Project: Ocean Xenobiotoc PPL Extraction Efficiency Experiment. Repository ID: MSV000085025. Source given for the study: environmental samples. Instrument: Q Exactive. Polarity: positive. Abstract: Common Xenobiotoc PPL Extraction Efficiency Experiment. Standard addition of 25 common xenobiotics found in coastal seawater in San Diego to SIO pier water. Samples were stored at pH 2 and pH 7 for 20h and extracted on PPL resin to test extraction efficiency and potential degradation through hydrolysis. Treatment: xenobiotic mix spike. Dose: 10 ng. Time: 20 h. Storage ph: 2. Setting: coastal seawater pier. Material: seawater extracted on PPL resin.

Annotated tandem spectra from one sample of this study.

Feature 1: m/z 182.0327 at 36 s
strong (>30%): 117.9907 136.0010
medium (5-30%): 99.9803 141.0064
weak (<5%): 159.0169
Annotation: No confident match or formula.

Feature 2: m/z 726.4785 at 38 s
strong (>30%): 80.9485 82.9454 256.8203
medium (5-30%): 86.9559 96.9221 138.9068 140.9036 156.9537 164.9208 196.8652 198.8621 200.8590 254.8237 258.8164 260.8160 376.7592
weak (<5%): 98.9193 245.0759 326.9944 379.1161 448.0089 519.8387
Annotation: Not annotated.

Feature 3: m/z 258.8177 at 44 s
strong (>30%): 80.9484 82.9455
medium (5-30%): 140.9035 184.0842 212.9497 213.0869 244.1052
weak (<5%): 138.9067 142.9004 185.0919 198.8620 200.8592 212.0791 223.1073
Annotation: No annotation.

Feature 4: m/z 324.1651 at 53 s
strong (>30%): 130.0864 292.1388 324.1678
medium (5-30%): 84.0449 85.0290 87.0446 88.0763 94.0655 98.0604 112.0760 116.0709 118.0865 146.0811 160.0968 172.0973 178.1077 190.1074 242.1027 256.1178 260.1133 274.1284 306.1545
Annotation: Likely formula C13H25NO8 ([M+H]+, ion C13H26NO8+). Confidence 0.99.
Peak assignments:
84.0449 C4H6NO+
85.0290 C4H5O2+
87.0446 C4H7O2+
88.0763 C4H10NO+
94.0655 C6H8N+
98.0604 C5H8NO+
112.0760 C6H10NO+
116.0709 C5H10NO2+
118.0865 C5H12NO2+
130.0864 C6H12NO2+
146.0811 C6H12NO3+
160.0968 C7H14NO3+
172.0973 C8H14NO3+
178.1077 C7H16NO4+
190.1074 C8H16NO4+
242.1027 C11H16NO5+ (loss of C2H10O3)
256.1178 C12H18NO5+ (loss of CH8O3)
260.1133 C11H18NO6+ (loss of C2H8O2)
274.1284 C12H20NO6+ (loss of CH6O2)
292.1388 C12H22NO7+ (loss of CH4O)
306.1545 C13H24NO7+ (loss of H2O)
324.1678 C13H26NO8+ (precursor)

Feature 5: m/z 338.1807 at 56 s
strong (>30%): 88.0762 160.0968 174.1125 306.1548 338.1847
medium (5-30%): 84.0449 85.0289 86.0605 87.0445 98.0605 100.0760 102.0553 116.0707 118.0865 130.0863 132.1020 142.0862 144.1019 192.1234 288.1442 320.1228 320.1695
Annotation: The ion is C14H28NO8+. Confidence 0.99.
Peak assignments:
84.0449 C4H6NO+
85.0289 C4H5O2+
86.0605 C4H8NO+
87.0445 C4H7O2+
88.0762 C4H10NO+
98.0605 C5H8NO+
100.0760 C5H10NO+
102.0553 C4H8NO2+
116.0707 C5H10NO2+
118.0865 C5H12NO2+
130.0863 C6H12NO2+
132.1020 C6H14NO2+
142.0862 C7H12NO2+
144.1019 C7H14NO2+
160.0968 C7H14NO3+
174.1125 C8H16NO3+
192.1234 C8H18NO4+
288.1442 C13H22NO6+ (loss of CH6O2)
306.1548 C13H24NO7+ (loss of CH4O)
338.1847 C14H28NO8+ (precursor)

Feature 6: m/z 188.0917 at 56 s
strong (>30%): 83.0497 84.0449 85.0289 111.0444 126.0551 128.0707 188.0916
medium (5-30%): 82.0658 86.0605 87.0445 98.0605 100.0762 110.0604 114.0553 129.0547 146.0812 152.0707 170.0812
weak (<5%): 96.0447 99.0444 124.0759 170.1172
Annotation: The ion is C8H14NO4+. Class: Organooxygen compounds. Possibly formed in the source. Confidence 1.00.
Peak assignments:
82.0658 C5H8N+
83.0497 C5H7O+
84.0449 C4H6NO+
85.0289 C4H5O2+
86.0605 C4H8NO+
87.0445 C4H7O2+
98.0605 C5H8NO+ (loss of C3H6O3)
100.0762 C5H10NO+ (loss of C3H4O3)
110.0604 C6H8NO+ (loss of C2H6O3)
111.0444 C6H7O2+ (loss of C2H7NO2)
114.0553 C5H8NO2+ (loss of C3H6O2)
126.0551 C6H8NO2+ (loss of C2H6O2)
128.0707 C6H10NO2+ (loss of C2H4O2)
129.0547 C6H9O3+ (loss of C2H5NO)
146.0812 C6H12NO3+ (loss of C2H2O)
152.0707 C8H10NO2+ (loss of 2 H2O)
170.0812 C8H12NO3+ (loss of H2O)
188.0916 C8H14NO4+ (precursor)

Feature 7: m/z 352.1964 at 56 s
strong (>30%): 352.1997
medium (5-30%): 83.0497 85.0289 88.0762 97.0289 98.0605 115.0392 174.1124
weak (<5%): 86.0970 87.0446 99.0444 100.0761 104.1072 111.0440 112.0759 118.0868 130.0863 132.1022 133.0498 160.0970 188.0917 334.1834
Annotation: Unknown.

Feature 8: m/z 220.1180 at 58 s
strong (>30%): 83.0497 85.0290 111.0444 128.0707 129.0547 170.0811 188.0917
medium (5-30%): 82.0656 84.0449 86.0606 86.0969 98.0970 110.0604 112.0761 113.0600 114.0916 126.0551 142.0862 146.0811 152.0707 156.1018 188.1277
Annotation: Likely formula C9H17NO5 ([M+H]+, ion C9H18NO5+). Class: Organooxygen compounds. Confidence 0.97.
Peak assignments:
82.0656 C5H8N+
83.0497 C5H7O+
84.0449 C4H6NO+
85.0290 C4H5O2+
86.0606 C4H8NO+
86.0969 C5H12N+
98.0970 C6H12N+
110.0604 C6H8NO+
111.0444 C6H7O2+
112.0761 C6H10NO+
113.0600 C6H9O2+
114.0916 C6H12NO+
126.0551 C6H8NO2+ (loss of C3H10O3)
128.0707 C6H10NO2+ (loss of C3H8O3)
129.0547 C6H9O3+ (loss of C3H9NO2)
142.0862 C7H12NO2+ (loss of C2H6O3)
146.0811 C6H12NO3+ (loss of C3H6O2)
152.0707 C8H10NO2+ (loss of CH8O3)
156.1018 C8H14NO2+ (loss of CH2O2 + H2O)
170.0811 C8H12NO3+ (loss of CH6O2)
188.0917 C8H14NO4+ (loss of CH4O)
